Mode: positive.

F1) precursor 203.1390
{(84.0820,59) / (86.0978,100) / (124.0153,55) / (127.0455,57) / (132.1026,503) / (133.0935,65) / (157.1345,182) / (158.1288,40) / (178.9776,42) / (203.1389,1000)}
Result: Likely formula C9H18N2O3 ([M+H]+, ion C9H19N2O3+). (p = 0.98). tR 60 s.
Peaks:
  84.0820 C5H10N+
  86.0978 C5H12N+
  132.1026 C6H14NO2+ (loss of C3H5NO)
  157.1345 C8H17N2O+ (loss of CH2O2)
  203.1389 C9H19N2O3+ (precursor)
Candidates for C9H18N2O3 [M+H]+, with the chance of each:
  Ala-Leu, CC(C)CC(NC(=O)C(C)N)C(=O)O: 34%
  Ala-Ile, CCC(C)C(NC(=O)C(C)N)C(=O)O: 23%
  H-Beta-Ala-Leu-OH, CC(C)CC(NC(=O)CCN)C(=O)O: 5%
  not listed: 38%

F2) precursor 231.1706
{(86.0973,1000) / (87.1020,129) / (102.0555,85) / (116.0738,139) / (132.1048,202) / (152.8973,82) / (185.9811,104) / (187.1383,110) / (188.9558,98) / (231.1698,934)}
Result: Likely formula C11H22N2O3 ([M+H]+, ion C11H23N2O3+). Class: Carboxylic acids and derivatives. (p = 0.94). tR 63 s.
Peaks:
  86.0973 C5H12N+
  102.0555 C4H8NO2+
  231.1698 C11H23N2O3+ (precursor)
Candidates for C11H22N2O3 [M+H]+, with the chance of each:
  H-Ile-Val-OH, CCC(C)C(N)C(=O)NC(C(=O)O)C(C)C: 8%
  Leucylvaline, CC(C)CC(N)C(=O)NC(C(=O)O)C(C)C: 4%
  not listed: 88%

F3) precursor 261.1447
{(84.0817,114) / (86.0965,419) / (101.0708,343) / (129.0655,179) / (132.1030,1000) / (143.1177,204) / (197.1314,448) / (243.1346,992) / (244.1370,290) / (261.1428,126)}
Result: Likely formula C11H20N2O5 ([M+H]+, ion C11H21N2O5+). Class: Carboxylic acids and derivatives. (p = 0.94). tR 67 s.
Peaks:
  84.0817 C5H10N+
  86.0965 C5H12N+
  101.0708 C4H9N2O+
  129.0655 C5H9N2O2+
  132.1030 C6H14NO2+
  143.1177 C7H15N2O+
  243.1346 C11H19N2O4+ (loss of H2O)
  261.1428 C11H21N2O5+ (precursor)
Candidates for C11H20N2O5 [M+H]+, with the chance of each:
  Glu-Leu, CC(C)CC(NC(=O)C(N)CCC(=O)O)C(=O)O: 18%
  glutamylisoleucine, CCC(C)C(NC(=O)C(N)CCC(=O)O)C(=O)O: 10%
  not listed: 72%

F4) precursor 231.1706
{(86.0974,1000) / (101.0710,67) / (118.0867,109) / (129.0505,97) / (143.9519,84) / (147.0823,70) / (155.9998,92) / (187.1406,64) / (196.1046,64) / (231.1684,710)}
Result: Likely formula C11H22N2O3 ([M+H]+, ion C11H23N2O3+). Class: Carboxylic acids and derivatives. (p = 0.98). tR 68 s.
Peaks:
  86.0974 C5H12N+
  101.0710 C4H9N2O+
  118.0867 C5H12NO2+
  231.1684 C11H23N2O3+ (precursor)

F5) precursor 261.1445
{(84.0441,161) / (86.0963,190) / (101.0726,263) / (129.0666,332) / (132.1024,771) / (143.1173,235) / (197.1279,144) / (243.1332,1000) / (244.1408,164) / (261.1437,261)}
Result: Likely formula C11H20N2O5 ([M+H]+, ion C11H21N2O5+). (p = 0.98). tR 69 s.
Peaks:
  84.0441 C4H6NO+
  86.0963 C5H12N+
  129.0666 C5H9N2O2+
  132.1024 C6H14NO2+
  143.1173 C7H15N2O+
  197.1279 C10H17N2O2+ (loss of CH2O2 + H2O)
  243.1332 C11H19N2O4+ (loss of H2O)
  261.1437 C11H21N2O5+ (precursor)
Candidates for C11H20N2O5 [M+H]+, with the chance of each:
  glutamylisoleucine, CCC(C)C(NC(=O)C(N)CCC(=O)O)C(=O)O: 7%
  Glu-Leu, CC(C)CC(NC(=O)C(N)CCC(=O)O)C(=O)O: 7%
  not listed: 86%

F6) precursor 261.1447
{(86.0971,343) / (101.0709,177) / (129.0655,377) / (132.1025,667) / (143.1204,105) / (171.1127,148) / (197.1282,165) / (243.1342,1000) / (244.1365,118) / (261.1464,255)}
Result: Likely formula C11H20N2O5 ([M+H]+, ion C11H21N2O5+). (p = 0.94). tR 70 s.
Peaks:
  86.0971 C5H12N+
  101.0709 C4H9N2O+
  129.0655 C5H9N2O2+
  132.1025 C6H14NO2+
  171.1127 C8H15N2O2+ (loss of C3H6O3)
  197.1282 C10H17N2O2+ (loss of CH2O2 + H2O)
  243.1342 C11H19N2O4+ (loss of H2O)
  261.1464 C11H21N2O5+ (precursor)
Candidates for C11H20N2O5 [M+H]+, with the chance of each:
  Glu-Leu, CC(C)CC(NC(=O)C(N)CCC(=O)O)C(=O)O: 17%
  glutamylisoleucine, CCC(C)C(NC(=O)C(N)CCC(=O)O)C(=O)O: 14%
  gamma-Glutamylleucine, CC(C)CC(NC(=O)CCC(N)C(=O)O)C(=O)O: 5%
  not listed: 64%

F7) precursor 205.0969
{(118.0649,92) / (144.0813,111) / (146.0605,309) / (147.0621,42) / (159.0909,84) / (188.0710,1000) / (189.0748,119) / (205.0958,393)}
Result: Neutral formula C11H12N2O2 ([M+H]+); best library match Tryptophan, SMILES NC(Cc1c[nH]c2ccccc12)C(=O)O. Could also be O=C(O)CNCc1c[nH]c2ccccc12. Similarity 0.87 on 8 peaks. tR 75 s.
Peaks:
  118.0649 C8H8N+ (loss of C3H5NO2)
  144.0813 C10H10N+ (loss of CH3NO2)
  146.0605 C9H8NO+ (loss of C2H5NO)
  159.0909 C10H11N2+ (loss of CH2O2)
  188.0710 C11H10NO2+ (loss of NH3)
  205.0958 C11H13N2O2+ (precursor)

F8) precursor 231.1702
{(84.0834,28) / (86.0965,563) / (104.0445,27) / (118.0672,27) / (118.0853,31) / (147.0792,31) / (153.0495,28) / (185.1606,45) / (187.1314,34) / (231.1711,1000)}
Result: Likely formula C11H22N2O3 ([M+H]+, ion C11H23N2O3+). Class: Carboxylic acids and derivatives. (p = 0.96). tR 77 s.
Peaks:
  86.0965 C5H12N+
  118.0853 C5H12NO2+
  231.1711 C11H23N2O3+ (precursor)
Candidates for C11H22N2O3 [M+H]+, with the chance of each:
  Leucylvaline, CC(C)CC(N)C(=O)NC(C(=O)O)C(C)C: 14%
  H-Ile-Val-OH, CCC(C)C(N)C(=O)NC(C(=O)O)C(C)C: 3%
  not listed: 83%

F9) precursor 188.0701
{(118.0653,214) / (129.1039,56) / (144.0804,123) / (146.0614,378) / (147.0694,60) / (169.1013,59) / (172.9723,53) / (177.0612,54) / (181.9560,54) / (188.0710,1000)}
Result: Ion formula C11H10NO2+; adduct and structure open. (p = 0.99). tR 86 s.
Peaks:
  118.0653 C8H8N+ (loss of C3H2O2)
  144.0804 C10H10N+ (loss of CO2)
  146.0614 C9H8NO+ (loss of C2H2O)
  188.0710 C11H10NO2+ (precursor)

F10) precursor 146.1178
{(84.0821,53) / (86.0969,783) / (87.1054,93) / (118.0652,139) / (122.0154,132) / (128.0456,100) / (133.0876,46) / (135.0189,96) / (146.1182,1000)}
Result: Ion formula C7H16NO2+; adduct and structure open. Class: Carboxylic acids and derivatives. (p = 1.00). tR 88 s.
Peaks:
  84.0821 C5H10N+ (loss of C2H6O2)
  86.0969 C5H12N+ (loss of C2H4O2)
  146.1182 C7H16NO2+ (precursor)

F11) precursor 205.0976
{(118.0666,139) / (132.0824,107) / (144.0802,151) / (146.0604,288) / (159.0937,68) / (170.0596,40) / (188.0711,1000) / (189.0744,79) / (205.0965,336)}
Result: [M+H]+, C11H12N2O2, NC(Cc1c[nH]c2ccccc12)C(=O)O, Tryptophan [level 2] Alternative with the same formula: O=C(O)CNCc1c[nH]c2ccccc12. Belongs to Organoheterocyclic compounds > Indoles and derivatives. tR 88 s.
Peaks:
  118.0666 C8H8N+ (loss of C3H5NO2)
  144.0802 C10H10N+ (loss of CH3NO2)
  146.0604 C9H8NO+ (loss of C2H5NO)
  170.0596 C11H8NO+ (loss of H2O + NH3)
  188.0711 C11H10NO2+ (loss of NH3)
  205.0965 C11H13N2O2+ (precursor)

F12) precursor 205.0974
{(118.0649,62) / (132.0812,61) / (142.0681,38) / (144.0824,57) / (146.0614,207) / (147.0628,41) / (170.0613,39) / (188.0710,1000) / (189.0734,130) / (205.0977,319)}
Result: Putatively Tryptophan (C11H12N2O2, [M+H]+): NC(Cc1c[nH]c2ccccc12)C(=O)O Could also be O=C(O)CNCc1c[nH]c2ccccc12. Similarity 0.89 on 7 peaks. tR 89 s.
Peaks:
  118.0649 C8H8N+ (loss of C3H5NO2)
  132.0812 C9H10N+ (loss of C2H3NO2)
  146.0614 C9H8NO+ (loss of C2H5NO)
  170.0613 C11H8NO+ (loss of H2O + NH3)
  188.0710 C11H10NO2+ (loss of NH3)
  205.0977 C11H13N2O2+ (precursor)

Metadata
Species: Mus musculus
MS platform: Bruker impact HD (Q-TOF)
Preparation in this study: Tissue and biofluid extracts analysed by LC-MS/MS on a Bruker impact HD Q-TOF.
Treatment: poly(I:C) (maternal immune stimulation)
Time: embryonic day 17.5
Project: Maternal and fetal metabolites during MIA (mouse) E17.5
Keywords: Microbiome, pregnancy, fetomaternal
Repository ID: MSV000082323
